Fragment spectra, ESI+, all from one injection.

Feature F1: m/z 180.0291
81.034 17 C5H5O+ (loss of C3HNO3)
96.044 60 C5H6NO+ (loss of C3O3)
106.029 2
108.044 4 C6H6NO+ (loss of C2O3)
109.028 4 C6H5O2+ (loss of C2HNO2)
124.039 8 C6H6NO2+ (loss of C2O2)
135.031 8 C7H5NO2+•
152.034 39 C7H6NO3+ (loss of CO)
180.029 100 C8H6NO4+ (precursor)
Identity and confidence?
Composition C8H6NO4+; not identified further. Elutes at 55 s.
Ranked candidates for C8H5NO4 [M+H]+: 0.28 7-hydroxy-4H-1,4-benzoxazine-2,3-dione, O=c1[nH]c2ccc(O)cc2oc1=O | 0.72 not listed

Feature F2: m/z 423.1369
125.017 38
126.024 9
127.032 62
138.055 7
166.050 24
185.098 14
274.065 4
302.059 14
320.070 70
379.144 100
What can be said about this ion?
No confident match or formula. Elutes at 47 s.

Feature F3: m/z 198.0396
81.034 13 C5H5O+
96.044 29 C5H6NO+
108.044 7 C6H6NO+ (loss of C2H2O4)
109.028 6 C6H5O2+ (loss of C2H3NO3)
124.039 10 C6H6NO2+ (loss of C2H2O3)
152.034 58 C7H6NO3+ (loss of CH2O2)
180.029 100 C8H6NO4+ (loss of H2O)
Which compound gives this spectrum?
Composition C8H8NO5+; not identified further. Elutes at 52 s.

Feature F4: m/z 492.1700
85.028 15 C4H5O2+
87.055 12
118.065 14 C8H8N+
132.044 35 C8H6NO+
133.061 44
134.060 3
150.055 100 C8H8NO2+
162.055 4
168.065 50 C8H10NO3+
174.055 10 C10H8NO2+
192.066 6 C10H10NO3+
210.076 9 C10H12NO4+
276.086 6
294.096 11 C14H16NO6+
312.106 8
330.117 11 C14H20NO8+
Which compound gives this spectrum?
C20H30NO13+; most likely C20H29NO13 as [M+H]+. No structure assigned. Elutes at 54 s.

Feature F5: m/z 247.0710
82.029 37 C4H4NO+
100.039 100 C4H6NO2+
110.024 4
134.060 7 C8H8NO+
138.055 5 C7H8NO2+
150.055 4 C8H8NO2+ (loss of C4H3NO2)
166.050 7 C8H8NO3+ (loss of C4H3NO)
178.050 42 C9H8NO3+ (loss of C3H3NO)
247.071 17 C12H11N2O4+ (precursor)
Identity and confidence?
Ion formula probably C12H11N2O4+. Elutes at 41 s.

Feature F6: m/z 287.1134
95.060 100 C5H7N2+
96.068 3
122.071 97 C6H8N3+
123.079 13 C6H9N3+•
166.050 4
193.061 8 C9H9N2O3+ (loss of C5H6N2)
242.092 6 C13H12N3O2+ (loss of CH3NO)
287.113 61 C14H15N4O3+ (precursor)
Annotation?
Ion formula probably C14H15N4O3+. Elutes at 32 s.

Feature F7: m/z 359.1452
81.034 5 C5H5O+
97.028 3
108.044 22 C6H6NO+
112.039 3
122.060 3
136.039 4 C7H6NO2+
138.055 6 C7H8NO2+
140.071 58 C7H10NO2+
156.066 7 C7H10NO3+
162.055 33 C9H8NO2+
197.092 15 C9H13N2O3+
218.081 7 C12H12NO3+
257.092 10 C14H13N2O3+
275.102 100 C14H15N2O4+ (loss of CH8O4)
305.112 19 C15H17N2O5+ (loss of 3 H2O)
323.124 28 C15H19N2O6+ (loss of 2 H2O)
Identity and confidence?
C15H23N2O8+; most likely C15H22N2O8 as [M+H]+. No structure assigned. Elutes at 31 s.

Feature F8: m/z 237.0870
83.060 1 C4H7N2+
84.960 1
100.039 1 C4H6NO2+
110.060 1 C6H8NO+
111.044 1
112.039 3 C5H6NO2+
118.086 1
126.055 3 C6H8NO2+
127.050 1 C5H7N2O2+
136.039 6 C7H6NO2+
138.055 2 C7H8NO2+ (loss of C4H5NO2)
139.050 15 C6H7N2O2+ (loss of C5H6O2)
149.071 1 C8H9N2O+ (loss of C3H4O3)
153.066 1 C7H9N2O2+ (loss of C4H4O2)
156.066 1 C7H10NO3+ (loss of C4H3NO)
165.020 1
166.050 5 C8H8NO3+ (loss of C3H5NO)
177.066 3 C9H9N2O2+ (loss of C2H4O2)
179.081 1 C9H11N2O2+ (loss of C2H2O2)
180.065 2 C9H10NO3+ (loss of C2H3NO)
181.097 1 C9H13N2O2+ (loss of C2O2)
191.082 1
193.098 1 C10H13N2O2+ (loss of CO2)
195.077 1 C9H11N2O3+ (loss of C2H2O)
205.061 2 C10H9N2O3+ (loss of CH4O)
209.092 14 C10H13N2O3+ (loss of CO)
219.077 1 C11H11N2O3+ (loss of H2O)
237.087 100 C11H13N2O4+ (precursor)
What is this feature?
Composition C11H13N2O4+; not identified further. Elutes at 55 s.

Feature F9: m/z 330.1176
85.029 27 C4H5O2+
97.028 4 C5H5O2+
103.039 5 C4H7O3+
105.037 18
109.029 4 C6H5O2+
127.039 6 C6H7O3+
133.032 5
136.039 100 C7H6NO2+
150.055 4 C8H8NO2+
151.042 13
168.030 4
168.066 38 C8H10NO3+
178.050 4 C9H8NO3+
214.050 4 C12H8NO3+
Identity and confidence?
C14H20NO8+; most likely C14H19NO8 as [M+H]+. No structure assigned. Elutes at 49 s.
Ranked candidates for C14H19NO8 [M+H]+: 0.15 COC(=O)c1cccc(OC2OC(CO)C(O)C(O)C2O)c1N (in silico) | 0.09 COC(=O)c1cc(N)ccc1OC1OC(CO)C(O)C(O)C1O | 0.76 not listed

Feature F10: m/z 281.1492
107.049 2 C7H7O+
116.034 16 C4H6NO3+
120.081 2 C8H10N+
133.065 1 C9H9O+
134.060 8 C8H8NO+
138.055 1 C7H8NO2+
148.075 1 C9H10NO+
166.050 7 C8H8NO3+
176.071 3 C10H10NO2+
183.040 2 C7H7N2O4+ (loss of C7H14)
235.144 23 C13H19N2O2+ (loss of CH2O2)
281.149 100 C14H21N2O4+ (precursor)
Annotation?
C14H21N2O4+; most likely C14H20N2O4 as [M+H]+. No structure assigned. Elutes at 34 s.

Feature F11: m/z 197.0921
140.071 100 C7H10NO2+ (loss of C2H3NO)
150.055 4 C8H8NO2+ (loss of CH5NO)
152.071 5 C8H10NO2+ (loss of CH3NO)
162.055 6 C9H8NO2+ (loss of H2O + NH3)
180.066 10 C9H10NO3+ (loss of NH3)
197.092 15 C9H13N2O3+ (precursor)
What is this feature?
Composition C9H13N2O3+; not identified further. Elutes at 37 s.

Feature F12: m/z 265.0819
100.039 7 C4H6NO2+
110.060 5 C6H8NO+
138.055 10 C7H8NO2+
166.050 99 C8H8NO3+ (loss of C4H5NO2)
220.061 6 C11H10NO4+ (loss of CH3NO)
220.097 19
221.092 7 C11H13N2O3+ (loss of CO2)
265.081 100 C12H13N2O5+ (precursor)
What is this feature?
Ion formula probably C12H13N2O5+. Elutes at 54 s.

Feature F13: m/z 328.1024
85.028 11 C4H5O2+
92.049 3
97.028 6 C5H5O2+
120.081 11 C8H10N+
127.039 5 C6H7O3+
132.081 7 C9H10N+
148.039 100 C8H6NO2+
166.050 29 C8H8NO3+
166.086 9 C9H12NO2+
178.086 3
246.112 4
264.123 14
292.117 21
310.127 24
What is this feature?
C14H18NO8+; most likely C14H17NO8 as [M+H]+. No structure assigned. Elutes at 35 s.

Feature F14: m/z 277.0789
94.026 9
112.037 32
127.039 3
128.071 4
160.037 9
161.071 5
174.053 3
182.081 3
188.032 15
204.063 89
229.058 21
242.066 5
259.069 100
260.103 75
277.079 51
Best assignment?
Unassigned. Elutes at 39 s.

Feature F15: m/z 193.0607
95.049 7 C6H7O+ (loss of C3H2N2O2)
110.060 7 C6H8NO+ (loss of C3HNO2)
122.060 2
123.044 4 C7H7O2+ (loss of C2H2N2O)
133.039 5 C7H5N2O+ (loss of C2H4O2)
135.031 2
138.055 30 C7H8NO2+ (loss of C2HNO)
141.055 4
149.071 7 C8H9N2O+ (loss of CO2)
150.055 72 C8H8NO2+ (loss of HNCO)
161.035 4 C8H5N2O2+ (loss of CH4O)
165.066 7 C8H9N2O2+ (loss of CO)
166.050 64 C8H8NO3+ (loss of HCN)
193.061 100 C9H9N2O3+ (precursor)
What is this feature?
C9H9N2O3+; most likely C9H8N2O3 as [M+H]+. No structure assigned. Elutes at 57 s.

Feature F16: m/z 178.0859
79.054 6 C6H7+ (loss of C4H5NO2)
95.049 19 C6H7O+ (loss of C4H5NO)
119.049 7 C8H7O+ (loss of C2H5NO)
122.060 6 C7H8NO+ (loss of C3H4O)
133.065 5 C9H9O+ (loss of CH3NO)
134.060 9 C8H8NO+ (loss of C2H4O)
135.031 9
141.055 6
150.055 100 C8H8NO2+ (loss of C2H4)
161.060 3
178.086 17 C10H12NO2+ (precursor)
Annotation?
Composition C10H12NO2+; not identified further. Elutes at 31 s.

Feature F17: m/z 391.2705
84.081 3 C5H10N+
98.096 4 C6H12N+
100.076 7 C5H10NO+
107.049 2 C7H7O+
112.112 14 C7H14N+
113.071 3 C5H9N2O+
114.091 1 C6H12NO+
129.139 9 C7H17N2+
140.070 1 C7H10NO2+
147.044 11 C9H7O2+
149.023 2 C8H5O3+
155.118 4 C8H15N2O+
157.134 2 C8H17N2O+
171.149 5 C9H19N2O+
197.092 2 C9H13N2O3+
197.129 9 C10H17N2O2+
203.118 1
204.102 10 C12H14NO2+
211.144 1 C11H19N2O2+
213.160 1 C11H21N2O2+
214.155 1 C10H20N3O2+
228.207 2 C12H26N3O+
242.186 4 C12H24N3O2+
245.233 10 C12H29N4O+
254.186 9 C13H24N3O2+
256.202 15 C13H26N3O2+
271.212 23 C13H27N4O2+
275.175 4 C16H23N2O2+
285.228 2 C14H29N4O2+
317.186 1 C18H25N2O3+ (loss of C3H10N2)
334.213 1
349.260 1 C19H33N4O2+ (loss of C2H2O)
374.245 4 C21H32N3O3+ (loss of NH3)
391.271 100 C21H35N4O3+ (precursor)
Best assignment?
C21H35N4O3+; most likely C21H34N4O3 as [M+H]+. No structure assigned. Elutes at 32 s.

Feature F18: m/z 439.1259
84.044 4
130.050 4
164.017 100 C8H6NOS+
190.032 12 C10H8NOS+
207.059 11 C10H11N2OS+
293.059 8 C13H13N2O4S+
310.085 4 C13H16N3O4S+
Best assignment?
C18H23N4O7S+; most likely C18H22N4O7S as [M+H]+. No structure assigned. Class: Carboxylic acids and derivatives. Elutes at 49 s.

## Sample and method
Sample origin: Zea mays, Bacillus subtilis
Acquired on: Q-Exactive
Preparation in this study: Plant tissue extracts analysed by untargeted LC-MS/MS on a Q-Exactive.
Material: sprout
Time: time point T3
Data set: Corn Time Laps II
Tags: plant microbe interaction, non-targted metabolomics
